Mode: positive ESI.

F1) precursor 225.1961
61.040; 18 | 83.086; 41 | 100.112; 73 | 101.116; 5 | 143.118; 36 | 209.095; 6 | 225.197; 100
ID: Assigned ions: 143.118 C7H15N2O+, 100.112 C6H14N+, 83.086 C6H11+. [M+H]+ of C13H24N2O: Dicyclohexylurea, O=C(NC1CCCCC1)NC1CCCCC1. Class: Organic carbonic acids and derivatives. Observed at 17.9 min.
Candidates for C13H24N2O [M+H]+, with the chance of each: Dicyclohexylurea, O=C(NC1CCCCC1)NC1CCCCC1, p=97%; not listed, p=3%

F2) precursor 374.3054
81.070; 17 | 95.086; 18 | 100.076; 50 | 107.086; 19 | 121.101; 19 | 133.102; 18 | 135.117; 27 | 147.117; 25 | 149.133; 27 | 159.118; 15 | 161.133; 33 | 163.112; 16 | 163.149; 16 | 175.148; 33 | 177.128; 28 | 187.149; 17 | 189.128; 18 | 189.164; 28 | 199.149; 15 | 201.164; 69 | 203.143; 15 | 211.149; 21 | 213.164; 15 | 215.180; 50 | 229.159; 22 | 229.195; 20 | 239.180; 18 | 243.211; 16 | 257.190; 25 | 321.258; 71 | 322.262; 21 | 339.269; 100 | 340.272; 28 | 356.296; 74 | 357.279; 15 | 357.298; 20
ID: Fragment formulas: 356.296 C24H38NO+, 339.269 C24H35O+, 321.258 C24H33+, 215.180 C16H23+, 201.164 C15H21+, 100.076 C5H10NO+. Level 3: related to the [M+H-H2O]+ ion of glycodeoxycholic acid, CC(CCC(=O)NCC(=O)O)C1CCC2C3CCC4CC(O)CCC4(C)C3CC(O)C12C, with -C2H2O2 (-58.0055 Da). (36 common, 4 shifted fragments) Ion formula C24H40NO2+. Treat the relationship as a lead only. Observed at 18.0 min.

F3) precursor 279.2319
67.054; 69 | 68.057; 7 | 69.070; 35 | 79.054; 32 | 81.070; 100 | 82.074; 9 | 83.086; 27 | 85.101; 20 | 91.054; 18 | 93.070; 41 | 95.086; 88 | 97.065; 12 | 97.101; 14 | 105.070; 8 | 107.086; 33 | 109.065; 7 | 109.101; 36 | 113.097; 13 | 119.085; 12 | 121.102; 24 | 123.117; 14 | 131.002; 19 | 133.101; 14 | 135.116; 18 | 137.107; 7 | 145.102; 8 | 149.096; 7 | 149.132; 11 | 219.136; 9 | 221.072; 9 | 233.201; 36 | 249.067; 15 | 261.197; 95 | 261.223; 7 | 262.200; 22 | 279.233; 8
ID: Peaks explained: 95.086 C7H11+, 81.070 C6H9+, 67.054 C5H7+. Composition C18H31O2+; not identified further. Observed at 18.0 min.

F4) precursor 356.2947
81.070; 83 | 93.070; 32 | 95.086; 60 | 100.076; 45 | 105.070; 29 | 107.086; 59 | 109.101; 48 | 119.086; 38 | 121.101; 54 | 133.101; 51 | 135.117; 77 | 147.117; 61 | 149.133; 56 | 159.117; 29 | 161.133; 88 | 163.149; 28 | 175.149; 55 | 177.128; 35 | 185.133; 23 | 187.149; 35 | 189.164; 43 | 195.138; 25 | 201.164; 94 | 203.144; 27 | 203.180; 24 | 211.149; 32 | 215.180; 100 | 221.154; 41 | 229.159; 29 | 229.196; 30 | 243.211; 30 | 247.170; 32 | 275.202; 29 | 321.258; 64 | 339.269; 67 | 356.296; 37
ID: Main product ions: 215.180 C16H23+, 201.164 C15H21+. Composition C24H38NO+; not identified further. Class: Steroids and steroid derivatives. Co-elutes with F2, which gives this ion as a fragment: possibly formed in the source. Observed at 18.0 min.

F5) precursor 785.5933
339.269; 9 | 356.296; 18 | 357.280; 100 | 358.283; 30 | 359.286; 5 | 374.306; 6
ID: Fragment formulas: 357.280 C24H37O2+, 339.269 C24H35O+. Composition C48H81O8+; not identified further. Class: Steroids and steroid derivatives. Observed at 18.1 min.
Candidates for C24H40O4 [2M+H]+, with the chance of each: Deoxycholic acid, CC(CCC(=O)O)C1CCC2C3CCC4CC(O)CCC4(C)C3CC(O)C12C, p=30%; ChenoDeoxyCholic acid, CC(CCC(=O)O)C1CCC2C3C(O)CC4CC(O)CCC4(C)C3CCC12C, p=13%; Hyodeoxycholic acid, CC(CCC(=O)O)C1CCC2C3CC(O)C4CC(O)CCC4(C)C3CCC12C, p=5%; CC(CCC(=O)O)C1CCC2C3CCC4CC(O)CCC4(C)C3C(O)CC12C, p=4%; 1beta,3alpha-Dihydroxy-5beta-cholan-24-oic Acid, CC(CCC(=O)O)C1CCC2C3CCC4CC(O)CC(O)C4(C)C3CCC12C, p=3%; not listed, p=45%

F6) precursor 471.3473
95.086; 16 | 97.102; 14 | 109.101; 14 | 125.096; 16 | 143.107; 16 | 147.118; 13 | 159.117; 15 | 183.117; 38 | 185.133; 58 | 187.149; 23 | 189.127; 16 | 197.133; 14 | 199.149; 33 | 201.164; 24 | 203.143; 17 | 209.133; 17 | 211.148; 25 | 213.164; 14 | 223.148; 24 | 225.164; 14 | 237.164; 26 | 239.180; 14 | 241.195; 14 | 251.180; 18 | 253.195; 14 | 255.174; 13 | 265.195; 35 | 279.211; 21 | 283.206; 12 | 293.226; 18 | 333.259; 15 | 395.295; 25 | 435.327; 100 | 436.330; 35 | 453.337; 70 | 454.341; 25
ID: Main product ions: 453.337 C30H45O3+, 435.327 C30H43O2+. Composition C30H47O4+; not identified further. Observed at 18.3 min.

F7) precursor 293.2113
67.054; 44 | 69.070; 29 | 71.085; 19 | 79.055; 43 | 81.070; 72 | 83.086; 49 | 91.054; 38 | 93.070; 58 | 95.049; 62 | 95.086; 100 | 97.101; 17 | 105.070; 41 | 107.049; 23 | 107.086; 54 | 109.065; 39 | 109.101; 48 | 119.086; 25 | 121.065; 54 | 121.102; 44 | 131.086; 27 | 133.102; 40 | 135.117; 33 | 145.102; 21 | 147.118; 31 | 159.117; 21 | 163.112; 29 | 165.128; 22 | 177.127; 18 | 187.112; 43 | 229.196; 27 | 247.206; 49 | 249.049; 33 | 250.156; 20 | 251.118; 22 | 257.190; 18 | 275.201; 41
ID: Composition C18H29O3+; not identified further. Class: Fatty Acyls. Observed at 18.4 min.

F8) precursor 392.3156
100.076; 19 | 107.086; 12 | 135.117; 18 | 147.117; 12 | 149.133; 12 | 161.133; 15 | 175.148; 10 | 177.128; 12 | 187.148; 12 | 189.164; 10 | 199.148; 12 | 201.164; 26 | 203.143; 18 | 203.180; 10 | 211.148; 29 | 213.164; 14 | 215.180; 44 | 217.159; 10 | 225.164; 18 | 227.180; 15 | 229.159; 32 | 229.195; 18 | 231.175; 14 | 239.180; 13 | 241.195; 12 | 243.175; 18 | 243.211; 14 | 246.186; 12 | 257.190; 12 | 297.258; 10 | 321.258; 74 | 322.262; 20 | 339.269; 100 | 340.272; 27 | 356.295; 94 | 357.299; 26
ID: Fragments: 356.295 C24H38NO+, 339.269 C24H35O+, 321.258 C24H33+, 215.180 C16H23+. Composition C24H42NO3+; not identified further. Class: Steroids and steroid derivatives. Observed at 18.5 min.

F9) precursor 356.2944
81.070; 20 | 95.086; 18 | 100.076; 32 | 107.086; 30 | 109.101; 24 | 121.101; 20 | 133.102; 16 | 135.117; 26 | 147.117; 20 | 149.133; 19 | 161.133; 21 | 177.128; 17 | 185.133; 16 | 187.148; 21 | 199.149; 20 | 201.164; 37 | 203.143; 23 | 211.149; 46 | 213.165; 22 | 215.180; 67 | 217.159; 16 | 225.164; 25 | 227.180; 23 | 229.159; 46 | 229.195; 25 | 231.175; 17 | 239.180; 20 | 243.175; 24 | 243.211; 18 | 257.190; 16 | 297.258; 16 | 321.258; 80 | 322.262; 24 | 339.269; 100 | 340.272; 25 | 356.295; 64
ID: Fragment formulas: 339.269 C24H35O+, 321.258 C24H33+. Composition C24H38NO+; not identified further. Class: Steroids and steroid derivatives. Co-elutes with F8, which gives this ion as a fragment: possibly formed in the source. Observed at 18.5 min.

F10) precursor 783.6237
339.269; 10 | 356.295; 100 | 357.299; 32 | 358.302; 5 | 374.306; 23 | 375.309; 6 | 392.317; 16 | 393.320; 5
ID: Composition C48H83N2O6+; not identified further. Class: Steroids and steroid derivatives. Observed at 18.5 min.
Candidates for C24H41NO3 [2M+H]+, with the chance of each: CC(CCC(N)=O)C1CCC2C3C(O)CC4CC(O)CCC4(C)C3CCC12C, p=21%; CC(CCC(N)=O)C1CCC2C3CC(O)C4CC(O)CCC4(C)C3CCC12C (in silico), p=16%; not listed, p=63%

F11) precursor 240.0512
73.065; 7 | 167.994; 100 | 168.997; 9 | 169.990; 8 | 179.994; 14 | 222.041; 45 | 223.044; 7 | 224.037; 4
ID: Fragment formulas: 222.041 C11H12NS2+, 167.994 C7H6NS2+. Likely formula C11H13NOS2 ([M+H]+, ion C11H14NOS2+). Class: Benzothiazoles. Observed at 18.5 min.
Candidates for C11H13NOS2 [M+H]+, with the chance of each: 3-(1,3-benzothiazol-2-ylsulfanyl)butan-2-ol, CC(O)C(C)Sc1nc2ccccc2s1, p=23%; 1-(1,3-benzothiazol-2-ylsulfanyl)butan-2-ol, CCC(O)CSc1nc2ccccc2s1, p=16%; 4-(1,3-benzothiazol-2-ylsulfanyl)butan-2-ol, CC(O)CCSc1nc2ccccc2s1, p=5%; not listed, p=56%

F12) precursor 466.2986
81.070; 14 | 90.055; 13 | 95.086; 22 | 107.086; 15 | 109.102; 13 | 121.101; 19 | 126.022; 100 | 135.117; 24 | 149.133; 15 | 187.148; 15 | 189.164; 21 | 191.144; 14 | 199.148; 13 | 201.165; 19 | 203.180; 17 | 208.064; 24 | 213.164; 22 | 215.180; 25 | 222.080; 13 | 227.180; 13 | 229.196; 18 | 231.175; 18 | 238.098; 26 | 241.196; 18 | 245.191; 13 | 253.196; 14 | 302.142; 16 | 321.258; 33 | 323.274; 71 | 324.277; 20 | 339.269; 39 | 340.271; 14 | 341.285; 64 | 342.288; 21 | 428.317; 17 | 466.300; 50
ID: Fragments: 341.285 C24H37O+, 323.274 C24H35+, 126.022 C2H8NO3S+. Composition C26H44NO4S+; not identified further. Class: Steroids and steroid derivatives. Observed at 18.6 min.

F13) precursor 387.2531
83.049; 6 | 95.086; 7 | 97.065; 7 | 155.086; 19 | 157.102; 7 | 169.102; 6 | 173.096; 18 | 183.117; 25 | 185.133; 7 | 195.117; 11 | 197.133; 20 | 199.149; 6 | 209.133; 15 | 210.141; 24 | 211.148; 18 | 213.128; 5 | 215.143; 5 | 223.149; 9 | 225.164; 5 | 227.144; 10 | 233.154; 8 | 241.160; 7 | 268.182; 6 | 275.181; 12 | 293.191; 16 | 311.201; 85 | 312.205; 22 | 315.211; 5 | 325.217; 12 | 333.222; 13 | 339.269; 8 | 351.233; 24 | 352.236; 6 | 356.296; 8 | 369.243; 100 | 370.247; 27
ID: Fragment formulas: 369.243 C24H33O3+, 311.201 C21H27O2+, 183.117 C14H15+. Composition C24H35O4+; not identified further. Class: Steroids and steroid derivatives. Observed at 18.6 min.

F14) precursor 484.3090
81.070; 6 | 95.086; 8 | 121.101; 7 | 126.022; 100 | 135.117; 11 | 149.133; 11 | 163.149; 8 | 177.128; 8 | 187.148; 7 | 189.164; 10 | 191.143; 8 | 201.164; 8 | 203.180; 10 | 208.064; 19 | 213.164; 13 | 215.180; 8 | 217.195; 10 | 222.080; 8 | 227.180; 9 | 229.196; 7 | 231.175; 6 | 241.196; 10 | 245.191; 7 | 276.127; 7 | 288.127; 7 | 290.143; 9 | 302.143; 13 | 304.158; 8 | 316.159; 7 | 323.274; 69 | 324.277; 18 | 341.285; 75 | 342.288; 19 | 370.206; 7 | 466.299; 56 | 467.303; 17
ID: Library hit: Taurolithocholic acid; C26H45NO5S; [M+H]+; CC(CCC(=O)NCCS(=O)(=O)O)C1CCC2C3CCC4CC(O)CCC4(C)C3CCC12C. Ambiguous: CC(CCC(=O)NCCS(=O)(=O)O)C1CCC2C3CCC4CCCCC4(C)C3CC(O)C12C fits too. Belongs to Lipids and lipid-like molecules / Steroids and steroid derivatives. Observed at 18.7 min.

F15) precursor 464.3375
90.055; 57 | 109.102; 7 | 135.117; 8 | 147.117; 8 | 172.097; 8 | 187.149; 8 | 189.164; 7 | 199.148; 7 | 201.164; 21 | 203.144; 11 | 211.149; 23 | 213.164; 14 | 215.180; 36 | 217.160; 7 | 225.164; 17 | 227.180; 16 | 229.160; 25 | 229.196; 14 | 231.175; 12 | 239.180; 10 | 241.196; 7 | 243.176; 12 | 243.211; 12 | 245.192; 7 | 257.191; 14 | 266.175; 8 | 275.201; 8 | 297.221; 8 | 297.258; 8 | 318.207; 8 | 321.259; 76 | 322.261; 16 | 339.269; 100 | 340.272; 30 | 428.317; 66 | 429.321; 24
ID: C27H45NO5, seen as [M+H]+. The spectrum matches Ala-DCA, CC(NC(=O)CCC(C)C1CCC2C3CCC4CC(O)CCC4(C)C3CC(O)C12C)C(=O)O (MSI level 2). Alternative with the same formula: CC(CCC(=O)N(C)CC(=O)O)C1CCC2C3CCC4CC(O)CCC4(C)C3CC(O)C12C. Observed at 18.8 min.

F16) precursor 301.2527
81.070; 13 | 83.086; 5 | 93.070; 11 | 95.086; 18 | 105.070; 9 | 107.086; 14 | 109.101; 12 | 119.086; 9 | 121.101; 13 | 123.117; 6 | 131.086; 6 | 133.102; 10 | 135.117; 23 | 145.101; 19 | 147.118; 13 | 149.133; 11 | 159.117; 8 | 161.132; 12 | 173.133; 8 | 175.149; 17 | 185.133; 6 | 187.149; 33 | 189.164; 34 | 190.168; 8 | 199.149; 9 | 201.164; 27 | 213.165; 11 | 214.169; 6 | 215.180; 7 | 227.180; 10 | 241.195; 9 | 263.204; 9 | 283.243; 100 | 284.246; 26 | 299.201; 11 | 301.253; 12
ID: Fragments: 283.243 C21H31+, 189.164 C14H21+, 187.149 C14H19+. Composition C21H33O+; not identified further. Class: Steroids and steroid derivatives. Observed at 19.2 min.

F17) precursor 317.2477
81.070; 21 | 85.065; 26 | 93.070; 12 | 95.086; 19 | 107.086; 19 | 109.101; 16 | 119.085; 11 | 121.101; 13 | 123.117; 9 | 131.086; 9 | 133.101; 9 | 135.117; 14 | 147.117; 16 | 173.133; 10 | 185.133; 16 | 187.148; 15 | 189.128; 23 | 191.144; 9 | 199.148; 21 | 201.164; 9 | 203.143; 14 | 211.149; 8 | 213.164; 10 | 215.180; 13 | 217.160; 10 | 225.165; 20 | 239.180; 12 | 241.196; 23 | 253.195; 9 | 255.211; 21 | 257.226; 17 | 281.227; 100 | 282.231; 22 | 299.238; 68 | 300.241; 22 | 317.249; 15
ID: Losses: H2O (water) to 299.238, H4O2 (two waters) to 281.227. Tentative: pregnenolone (C21H32O2, [M+H]+), CC(=O)C1CCC2C3CC=C4CC(O)CCC4(C)C3CCC12C, or a close isomer. Compound class: Steroids and steroid derivatives. Observed at 19.2 min.

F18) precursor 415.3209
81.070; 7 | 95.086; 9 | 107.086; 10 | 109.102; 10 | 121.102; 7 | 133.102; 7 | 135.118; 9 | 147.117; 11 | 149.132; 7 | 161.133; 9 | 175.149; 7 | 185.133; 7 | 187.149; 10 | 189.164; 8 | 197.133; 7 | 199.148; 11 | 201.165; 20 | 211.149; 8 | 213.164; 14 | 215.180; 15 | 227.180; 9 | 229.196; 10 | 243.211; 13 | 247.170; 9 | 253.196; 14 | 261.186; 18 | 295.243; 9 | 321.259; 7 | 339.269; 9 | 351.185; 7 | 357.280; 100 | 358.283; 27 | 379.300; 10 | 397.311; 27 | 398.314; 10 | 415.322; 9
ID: Fragments: 397.311 C27H41O2+, 357.280 C24H37O2+, 261.186 C17H25O2+, 215.180 C16H23+, 213.164 C16H21+, 201.165 C15H21+. Composition C27H43O3+; not identified further. Class: Steroids and steroid derivatives. Observed at 19.2 min.

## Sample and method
Acquired on: maXis
Preparation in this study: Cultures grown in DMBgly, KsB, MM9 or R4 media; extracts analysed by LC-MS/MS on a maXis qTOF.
Sample: run type: medium control; medium: KsB
Title: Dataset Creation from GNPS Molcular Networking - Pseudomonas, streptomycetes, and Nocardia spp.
